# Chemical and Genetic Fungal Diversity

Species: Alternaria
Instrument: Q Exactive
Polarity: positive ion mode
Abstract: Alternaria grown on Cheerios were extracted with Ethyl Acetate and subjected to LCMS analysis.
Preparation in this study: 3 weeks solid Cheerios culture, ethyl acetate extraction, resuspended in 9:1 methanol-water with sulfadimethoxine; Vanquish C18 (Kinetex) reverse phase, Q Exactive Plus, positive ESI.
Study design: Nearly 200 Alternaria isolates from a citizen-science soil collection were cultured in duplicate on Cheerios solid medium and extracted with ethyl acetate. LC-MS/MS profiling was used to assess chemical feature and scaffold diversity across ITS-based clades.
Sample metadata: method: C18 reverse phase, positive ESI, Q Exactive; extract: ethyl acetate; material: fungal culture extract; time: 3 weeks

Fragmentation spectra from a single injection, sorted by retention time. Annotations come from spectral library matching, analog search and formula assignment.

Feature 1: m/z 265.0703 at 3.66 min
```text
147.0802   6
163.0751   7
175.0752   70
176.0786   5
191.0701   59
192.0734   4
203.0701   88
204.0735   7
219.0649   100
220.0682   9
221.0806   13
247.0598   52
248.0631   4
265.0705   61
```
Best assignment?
C13H13O6+; most likely C13H12O6 as [M+H]+. No structure assigned. (p = 0.95).
Chance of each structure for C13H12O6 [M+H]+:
COc1cc(O)c2c(c1)C1OC(=O)CC1(C)OC2=O (26%)
none of these (74%)
Fragment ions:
147.0802 C10H11O+
163.0751 C10H11O2+
175.0752 C11H11O2+ (loss of C2H2O4)
191.0701 C11H11O3+ (loss of C2H2O3)
203.0701 C12H11O3+ (loss of CH2O3)
219.0649 C12H11O4+ (loss of CH2O2)
221.0806 C12H13O4+ (loss of CO2)
247.0598 C13H11O5+ (loss of H2O)
265.0705 C13H13O6+ precursor

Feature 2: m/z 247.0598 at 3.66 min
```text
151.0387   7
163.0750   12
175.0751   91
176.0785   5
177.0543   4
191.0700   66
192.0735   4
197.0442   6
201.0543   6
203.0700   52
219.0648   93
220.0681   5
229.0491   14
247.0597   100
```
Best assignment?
Composition C13H11O5+; not identified further. (p = 1.00).
Fragment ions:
151.0387 C8H7O3+ (loss of C5H4O2)
163.0750 C10H11O2+ (loss of C3O3)
175.0751 C11H11O2+ (loss of C2O3)
177.0543 C10H9O3+ (loss of C3H2O2)
191.0700 C11H11O3+ (loss of C2O2)
197.0442 C9H9O5+ (loss of C4H2)
201.0543 C12H9O3+ (loss of CH2O2)
203.0700 C12H11O3+ (loss of CO2)
219.0648 C12H11O4+ (loss of CO)
229.0491 C13H9O4+ (loss of H2O)
247.0597 C13H11O5+ precursor

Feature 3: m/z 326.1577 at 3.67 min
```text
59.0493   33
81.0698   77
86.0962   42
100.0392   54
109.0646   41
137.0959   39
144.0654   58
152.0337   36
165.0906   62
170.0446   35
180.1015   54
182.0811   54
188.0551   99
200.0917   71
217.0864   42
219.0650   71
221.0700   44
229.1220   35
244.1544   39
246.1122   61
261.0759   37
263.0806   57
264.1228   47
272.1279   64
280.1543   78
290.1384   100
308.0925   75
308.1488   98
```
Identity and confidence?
C16H24NO6+; most likely C16H23NO6 as [M+H]+. No structure assigned. (p = 0.92).
Fragment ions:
59.0493 C3H7O+
81.0698 C6H9+
86.0962 C5H12N+
100.0392 C4H6NO2+
109.0646 C7H9O+
137.0959 C9H13O+
144.0654 C6H10NO3+
152.0337 C7H6NO3+
165.0906 C10H13O2+
170.0446 C7H8NO4+
180.1015 C10H14NO2+
182.0811 C9H12NO3+
188.0551 C7H10NO5+
200.0917 C9H14NO4+
217.0864 C13H13O3+
229.1220 C15H17O2+ (loss of CH7NO4)
244.1544 C12H22NO4+ (loss of C4H2O2)
246.1122 C14H16NO3+ (loss of C2H8O3)
264.1228 C14H18NO4+ (loss of C2H6O2)
272.1279 C16H18NO3+ (loss of 3 H2O)
280.1543 C15H22NO4+ (loss of CH2O2)
290.1384 C16H20NO4+ (loss of 2 H2O)
308.1488 C16H22NO5+ (loss of H2O)

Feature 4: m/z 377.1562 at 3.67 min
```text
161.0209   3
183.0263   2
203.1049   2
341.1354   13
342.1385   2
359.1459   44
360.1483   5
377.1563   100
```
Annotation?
C18H26NaO7+; most likely C18H26O7 as [M+Na]+. No structure assigned. (p = 0.95).
Fragment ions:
161.0209 C7H6NaO3+
183.0263 C6H8NaO5+
203.1049 C11H16NaO2+
359.1459 C18H24NaO6+ (loss of H2O)
377.1563 C18H26NaO7+ precursor

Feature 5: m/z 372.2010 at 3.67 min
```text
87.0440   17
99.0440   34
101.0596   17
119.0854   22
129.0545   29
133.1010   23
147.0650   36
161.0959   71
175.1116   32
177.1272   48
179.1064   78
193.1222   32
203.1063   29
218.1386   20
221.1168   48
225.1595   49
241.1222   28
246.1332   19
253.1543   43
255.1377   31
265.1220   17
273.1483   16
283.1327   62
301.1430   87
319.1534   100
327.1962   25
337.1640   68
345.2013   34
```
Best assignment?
C18H30NO7+; most likely C18H26O7 as [M+NH4]+. No structure assigned. (p = 0.97).
Fragment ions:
87.0440 C4H7O2+
99.0440 C5H7O2+
101.0596 C5H9O2+
119.0854 C9H11+
129.0545 C6H9O3+
133.1010 C10H13+
147.0650 C6H11O4+
161.0959 C11H13O+
175.1116 C12H15O+
177.1272 C12H17O+
179.1064 C11H15O2+
193.1222 C12H17O2+
203.1063 C13H15O2+
218.1386 C10H20NO4+
221.1168 C13H17O3+
241.1222 C16H17O2+
246.1332 C11H20NO5+
255.1377 C17H19O2+
273.1483 C17H21O3+ (loss of CH9NO4)
283.1327 C18H19O3+ (loss of H11NO4)
301.1430 C18H21O4+ (loss of H9NO3)
319.1534 C18H23O5+ (loss of 2 H2O + NH3)
337.1640 C18H25O6+ (loss of H2O + NH3)

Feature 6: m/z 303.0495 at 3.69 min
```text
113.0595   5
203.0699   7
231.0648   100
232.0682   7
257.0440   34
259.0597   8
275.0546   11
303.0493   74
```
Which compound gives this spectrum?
Composition C15H11O7+; not identified further. (p = 1.00).
Fragment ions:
203.0699 C12H11O3+ (loss of C3O4)
231.0648 C13H11O4+ (loss of C2O3)
257.0440 C14H9O5+ (loss of CH2O2)
259.0597 C14H11O5+ (loss of CO2)
275.0546 C14H11O6+ (loss of CO)
303.0493 C15H11O7+ precursor

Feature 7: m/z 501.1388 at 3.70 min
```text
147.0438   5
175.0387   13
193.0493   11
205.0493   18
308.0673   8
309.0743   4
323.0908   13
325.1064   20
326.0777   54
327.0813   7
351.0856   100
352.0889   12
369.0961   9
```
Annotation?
Composition C25H25O11+; not identified further. (p = 0.93).
Fragment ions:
147.0438 C9H7O2+
175.0387 C10H7O3+
193.0493 C10H9O4+
205.0493 C11H9O4+
309.0743 C18H13O5+
323.0908 C19H15O5+
325.1064 C19H17O5+
326.0777 C18H14O6+•
351.0856 C20H15O6+
369.0961 C20H17O7+

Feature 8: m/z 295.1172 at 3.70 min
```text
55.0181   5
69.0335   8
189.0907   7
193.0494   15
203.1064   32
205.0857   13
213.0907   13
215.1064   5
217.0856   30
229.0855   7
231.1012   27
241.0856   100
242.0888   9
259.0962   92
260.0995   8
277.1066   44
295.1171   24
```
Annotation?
Composition C15H19O6+; not identified further. (p = 1.00).
Fragment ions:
55.0181 C3H3O+
69.0335 C4H5O+
189.0907 C12H13O2+
193.0494 C10H9O4+
203.1064 C13H15O2+ (loss of C2H4O4)
205.0857 C12H13O3+ (loss of C3H6O3)
213.0907 C14H13O2+ (loss of CH6O4)
215.1064 C14H15O2+ (loss of CH4O4)
217.0856 C13H13O3+ (loss of C2H6O3)
229.0855 C14H13O3+ (loss of CH6O3)
231.1012 C14H15O3+ (loss of CH2O2 + H2O)
241.0856 C15H13O3+ (loss of 3 H2O)
259.0962 C15H15O4+ (loss of 2 H2O)
277.1066 C15H17O5+ (loss of H2O)
295.1171 C15H19O6+ precursor

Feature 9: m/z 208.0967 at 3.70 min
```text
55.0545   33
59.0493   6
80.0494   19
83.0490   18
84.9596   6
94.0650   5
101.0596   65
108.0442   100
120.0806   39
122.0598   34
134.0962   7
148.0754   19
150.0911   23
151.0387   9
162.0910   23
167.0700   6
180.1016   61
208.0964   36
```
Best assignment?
Composition C11H14NO3+; not identified further. (p = 0.99).
Fragment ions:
55.0545 C4H7+
59.0493 C3H7O+
80.0494 C5H6N+
83.0490 C5H7O+
94.0650 C6H8N+
101.0596 C5H9O2+
108.0442 C6H6NO+
120.0806 C8H10N+ (loss of C3H4O3)
122.0598 C7H8NO+ (loss of C4H6O2)
134.0962 C9H12N+ (loss of C2H2O3)
148.0754 C9H10NO+ (loss of C2H4O2)
150.0911 C9H12NO+ (loss of C2H2O2)
151.0387 C8H7O3+ (loss of C3H7N)
162.0910 C10H12NO+ (loss of CH2O2)
167.0700 C9H11O3+ (loss of C2H3N)
180.1016 C10H14NO2+ (loss of CO)
208.0964 C11H14NO3+ precursor

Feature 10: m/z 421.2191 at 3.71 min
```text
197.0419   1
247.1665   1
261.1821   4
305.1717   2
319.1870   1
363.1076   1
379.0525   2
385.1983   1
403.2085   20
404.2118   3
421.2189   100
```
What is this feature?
C21H34NaO7+; most likely C21H34O7 as [M+Na]+. No structure assigned. (p = 0.97).
Fragment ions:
197.0419 C7H10NaO5+
247.1665 C14H24NaO2+
261.1821 C15H26NaO2+
305.1717 C16H26NaO4+
319.1870 C17H28NaO4+
403.2085 C21H32NaO6+ (loss of H2O)
421.2189 C21H34NaO7+ precursor

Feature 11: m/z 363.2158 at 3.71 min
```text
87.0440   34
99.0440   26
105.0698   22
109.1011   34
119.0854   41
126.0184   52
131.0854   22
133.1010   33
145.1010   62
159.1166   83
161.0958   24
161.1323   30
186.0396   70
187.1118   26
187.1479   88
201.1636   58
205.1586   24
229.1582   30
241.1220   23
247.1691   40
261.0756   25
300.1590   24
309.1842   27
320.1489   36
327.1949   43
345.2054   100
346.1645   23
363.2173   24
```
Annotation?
Best ion formula, uncertain: C21H31O5+. (p = 0.83).
Fragment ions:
87.0440 C4H7O2+
99.0440 C5H7O2+
105.0698 C8H9+
109.1011 C8H13+
119.0854 C9H11+
131.0854 C10H11+
133.1010 C10H13+
145.1010 C11H13+
159.1166 C12H15+
161.0958 C11H13O+
161.1323 C12H17+
187.1118 C13H15O+
187.1479 C14H19+
201.1636 C15H21+
205.1586 C14H21O+
229.1582 C16H21O+
247.1691 C16H23O2+
309.1842 C21H25O2+ (loss of 3 H2O)
327.1949 C21H27O3+ (loss of 2 H2O)
345.2054 C21H29O4+ (loss of H2O)
363.2173 C21H31O5+ precursor

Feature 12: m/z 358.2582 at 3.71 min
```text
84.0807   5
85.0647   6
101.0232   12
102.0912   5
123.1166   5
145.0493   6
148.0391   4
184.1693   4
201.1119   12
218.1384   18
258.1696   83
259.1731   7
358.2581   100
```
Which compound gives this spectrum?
C19H36NO5+; most likely C19H35NO5 as [M+H]+. No structure assigned. (p = 0.99).
Chance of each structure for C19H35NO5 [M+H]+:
CCCCOC(=O)CCC(=O)OCCN1C(C)(C)CC(O)CC1(C)C (in silico) (20%)
CC(C)COC(=O)CCC(=O)OCCN1C(C)(C)CC(O)CC1(C)C (in silico) (3%)
none of these (77%)
Fragment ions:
84.0807 C5H10N+
85.0647 C5H9O+
101.0232 C4H5O3+
102.0912 C5H12NO+
123.1166 C9H15+
145.0493 C6H9O4+
148.0391 C8H6NO2+
184.1693 C11H22NO+
201.1119 C10H17O4+
218.1384 C10H20NO4+
258.1696 C13H24NO4+
358.2581 C19H36NO5+ precursor

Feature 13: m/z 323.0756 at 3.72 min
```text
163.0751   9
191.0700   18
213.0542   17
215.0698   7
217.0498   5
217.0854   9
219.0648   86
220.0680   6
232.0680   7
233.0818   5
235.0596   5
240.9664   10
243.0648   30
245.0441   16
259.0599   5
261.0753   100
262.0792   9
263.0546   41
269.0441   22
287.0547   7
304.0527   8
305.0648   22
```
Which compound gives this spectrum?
C15H15O8+; most likely C15H14O8 as [M+H]+. No structure assigned. (p = 0.99).
Chance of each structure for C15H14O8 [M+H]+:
COc1cc(O)c(C(=O)O)c(C2=CC(=O)OC2(C)CC(=O)O)c1 (32%)
COc1cc(O)c2c(c1)C1(CC(=O)O)OC(=O)CC1(C)OC2=O (8%)
COc1cc(O)c2c(c1)C(=CC(=O)O)C(C)(CC(=O)O)OC2=O (6%)
none of these (54%)
Fragment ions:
163.0751 C10H11O2+
191.0700 C11H11O3+
213.0542 C13H9O3+
215.0698 C13H11O3+
217.0498 C12H9O4+
217.0854 C13H13O3+
219.0648 C12H11O4+
235.0596 C12H11O5+ (loss of C3H4O3)
243.0648 C14H11O4+ (loss of CH4O4)
245.0441 C13H9O5+ (loss of C2H6O3)
259.0599 C14H11O5+ (loss of CH2O2 + H2O)
261.0753 C14H13O5+ (loss of CH2O3)
263.0546 C13H11O6+ (loss of C2H4O2)
269.0441 C15H9O5+ (loss of 3 H2O)
287.0547 C15H11O6+ (loss of 2 H2O)
305.0648 C15H13O7+ (loss of H2O)

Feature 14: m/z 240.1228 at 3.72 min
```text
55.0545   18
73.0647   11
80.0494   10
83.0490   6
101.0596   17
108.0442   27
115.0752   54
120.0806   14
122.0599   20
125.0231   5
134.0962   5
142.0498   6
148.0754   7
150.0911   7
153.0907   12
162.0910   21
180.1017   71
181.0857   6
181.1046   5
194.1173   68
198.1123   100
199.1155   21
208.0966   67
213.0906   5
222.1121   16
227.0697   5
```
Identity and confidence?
C12H18NO4+; most likely C12H17NO4 as [M+H]+. No structure assigned. (p = 0.97).
Fragment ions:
55.0545 C4H7+
73.0647 C4H9O+
80.0494 C5H6N+
83.0490 C5H7O+
101.0596 C5H9O2+
108.0442 C6H6NO+
115.0752 C6H11O2+
120.0806 C8H10N+
122.0599 C7H8NO+
125.0231 C6H5O3+
134.0962 C9H12N+
142.0498 C6H8NO3+ (loss of C6H10O)
148.0754 C9H10NO+ (loss of C3H8O3)
150.0911 C9H12NO+ (loss of C3H6O3)
153.0907 C9H13O2+ (loss of C3H5NO2)
162.0910 C10H12NO+ (loss of C2H6O3)
180.1017 C10H14NO2+ (loss of C2H4O2)
181.0857 C10H13O3+ (loss of C2H5NO)
194.1173 C11H16NO2+ (loss of CH2O2)
198.1123 C10H16NO3+ (loss of C2H2O)
208.0966 C11H14NO3+ (loss of CH4O)
222.1121 C12H16NO3+ (loss of H2O)

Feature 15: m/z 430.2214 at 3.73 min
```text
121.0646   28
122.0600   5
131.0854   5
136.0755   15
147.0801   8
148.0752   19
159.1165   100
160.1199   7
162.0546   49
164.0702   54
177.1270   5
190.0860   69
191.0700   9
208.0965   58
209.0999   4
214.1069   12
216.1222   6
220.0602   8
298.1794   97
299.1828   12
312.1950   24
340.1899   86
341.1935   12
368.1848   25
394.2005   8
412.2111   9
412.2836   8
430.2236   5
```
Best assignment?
Composition C24H32NO6+; not identified further. (p = 0.96).
Fragment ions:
121.0646 C8H9O+
122.0600 C7H8NO+
131.0854 C10H11+
136.0755 C8H10NO+
147.0801 C10H11O+
148.0752 C9H10NO+
159.1165 C12H15+
162.0546 C9H8NO2+
164.0702 C9H10NO2+
177.1270 C12H17O+
190.0860 C11H12NO2+
191.0700 C11H11O3+
208.0965 C11H14NO3+
214.1069 C10H16NO4+
216.1222 C10H18NO4+
220.0602 C11H10NO4+
298.1794 C19H24NO2+
312.1950 C20H26NO2+
340.1899 C21H26NO3+ (loss of C3H6O3)
368.1848 C22H26NO4+ (loss of C2H6O2)
394.2005 C24H28NO4+ (loss of 2 H2O)
412.2111 C24H30NO5+ (loss of H2O)
430.2236 C24H32NO6+ precursor

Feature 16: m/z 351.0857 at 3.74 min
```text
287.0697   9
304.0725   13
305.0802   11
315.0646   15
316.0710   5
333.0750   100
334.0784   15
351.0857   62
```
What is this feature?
Composition C20H15O6+; not identified further. (p = 1.00).
Fragment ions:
287.0697 C19H11O3+ (loss of CH2O2 + H2O)
304.0725 C19H12O4+•
305.0802 C19H13O4+ (loss of CH2O2)
315.0646 C20H11O4+ (loss of 2 H2O)
333.0750 C20H13O5+ (loss of H2O)
351.0857 C20H15O6+ precursor

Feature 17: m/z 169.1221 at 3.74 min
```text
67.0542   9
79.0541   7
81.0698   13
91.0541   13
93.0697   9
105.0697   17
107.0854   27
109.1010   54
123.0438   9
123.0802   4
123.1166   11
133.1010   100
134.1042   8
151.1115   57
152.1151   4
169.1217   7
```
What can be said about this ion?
Composition C10H17O2+; not identified further. (p = 1.00).
Fragment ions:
67.0542 C5H7+
79.0541 C6H7+ (loss of C4H10O2)
81.0698 C6H9+ (loss of C4H8O2)
91.0541 C7H7+ (loss of C3H10O2)
93.0697 C7H9+ (loss of C3H8O2)
105.0697 C8H9+ (loss of C2H8O2)
107.0854 C8H11+ (loss of C2H6O2)
109.1010 C8H13+ (loss of C2H4O2)
123.0802 C8H11O+ (loss of C2H6O)
123.1166 C9H15+ (loss of CH2O2)
133.1010 C10H13+ (loss of 2 H2O)
151.1115 C10H15O+ (loss of H2O)
169.1217 C10H17O2+ precursor

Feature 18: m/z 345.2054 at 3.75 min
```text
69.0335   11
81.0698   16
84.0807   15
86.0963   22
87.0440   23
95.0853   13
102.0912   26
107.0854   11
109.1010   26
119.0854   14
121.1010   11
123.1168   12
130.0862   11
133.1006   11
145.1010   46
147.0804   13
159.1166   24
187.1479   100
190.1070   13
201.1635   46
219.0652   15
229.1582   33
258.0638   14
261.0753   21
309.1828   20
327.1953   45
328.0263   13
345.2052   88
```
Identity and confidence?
Level 4: C21H29O4+.
Fragment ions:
69.0335 C4H5O+
81.0698 C6H9+
87.0440 C4H7O2+
95.0853 C7H11+
107.0854 C8H11+
109.1010 C8H13+
119.0854 C9H11+
121.1010 C9H13+
123.1168 C9H15+
133.1006 C10H13+
145.1010 C11H13+
147.0804 C10H11O+
159.1166 C12H15+
187.1479 C14H19+
201.1635 C15H21+
219.0652 C12H11O4+
229.1582 C16H21O+
327.1953 C21H27O3+ (loss of H2O)
345.2052 C21H29O4+ precursor

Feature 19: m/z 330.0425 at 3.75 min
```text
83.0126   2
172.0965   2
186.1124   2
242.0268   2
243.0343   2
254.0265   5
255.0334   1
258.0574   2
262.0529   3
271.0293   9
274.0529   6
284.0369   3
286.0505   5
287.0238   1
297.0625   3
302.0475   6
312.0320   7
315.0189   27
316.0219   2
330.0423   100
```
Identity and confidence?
Composition C16H12NO5S+; not identified further. (p = 0.97).
Fragment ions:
83.0126 C4H3O2+
242.0268 C13H8NO2S+ (loss of C3H4O3)
254.0265 C14H8NO2S+ (loss of C2H4O3)
258.0574 C14H12NO2S+ (loss of C2O3)
271.0293 C14H9NO3S+•
274.0529 C14H12NO3S+ (loss of C2O2)
284.0369 C15H10NO3S+ (loss of CH2O2)
297.0625 C16H11NO5+•
302.0475 C15H12NO4S+ (loss of CO)
312.0320 C16H10NO4S+ (loss of H2O)
315.0189 C15H9NO5S+•
330.0423 C16H12NO5S+ precursor

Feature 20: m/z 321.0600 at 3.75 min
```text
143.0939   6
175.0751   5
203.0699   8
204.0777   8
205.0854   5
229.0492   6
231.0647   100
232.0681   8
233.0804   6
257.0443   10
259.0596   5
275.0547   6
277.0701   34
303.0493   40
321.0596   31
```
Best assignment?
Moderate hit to alternarian acid, COc1cc(O)c(C(=O)O)c(-c2c(C)cc(C(=O)O)oc2=O)c1; C15H12O8 as [M+H]+. The formula is firmer than the structure.
Fragment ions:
231.0647 C13H11O4+ (loss of C2H2O4)
257.0443 C14H9O5+ (loss of CH2O2 + H2O)
259.0596 C14H11O5+ (loss of CH2O3)
275.0547 C14H11O6+ (loss of CH2O2)
277.0701 C14H13O6+ (loss of CO2)
303.0493 C15H11O7+ (loss of H2O)
321.0596 C15H13O8+ precursor

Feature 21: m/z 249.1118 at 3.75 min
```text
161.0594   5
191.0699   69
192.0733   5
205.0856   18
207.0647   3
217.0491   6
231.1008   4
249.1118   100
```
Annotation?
Composition C14H17O4+; not identified further. (p = 0.99).
Fragment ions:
161.0594 C10H9O2+ (loss of C4H8O2)
191.0699 C11H11O3+ (loss of C3H6O)
205.0856 C12H13O3+ (loss of C2H4O)
207.0647 C11H11O4+ (loss of C3H6)
231.1008 C14H15O3+ (loss of H2O)
249.1118 C14H17O4+ precursor

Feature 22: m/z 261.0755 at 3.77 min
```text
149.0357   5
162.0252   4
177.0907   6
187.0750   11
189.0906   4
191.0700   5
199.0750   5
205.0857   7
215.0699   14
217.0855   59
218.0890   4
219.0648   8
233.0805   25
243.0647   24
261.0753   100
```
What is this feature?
Composition C14H13O5+; not identified further. (p = 1.00).
Fragment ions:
177.0907 C11H13O2+ (loss of C3O3)
187.0750 C12H11O2+ (loss of C2H2O3)
189.0906 C12H13O2+ (loss of C2O3)
191.0700 C11H11O3+ (loss of C3H2O2)
199.0750 C13H11O2+ (loss of CH2O3)
205.0857 C12H13O3+ (loss of C2O2)
215.0699 C13H11O3+ (loss of CH2O2)
217.0855 C13H13O3+ (loss of CO2)
219.0648 C12H11O4+ (loss of C2H2O)
233.0805 C13H13O4+ (loss of CO)
243.0647 C14H11O4+ (loss of H2O)
261.0753 C14H13O5+ precursor
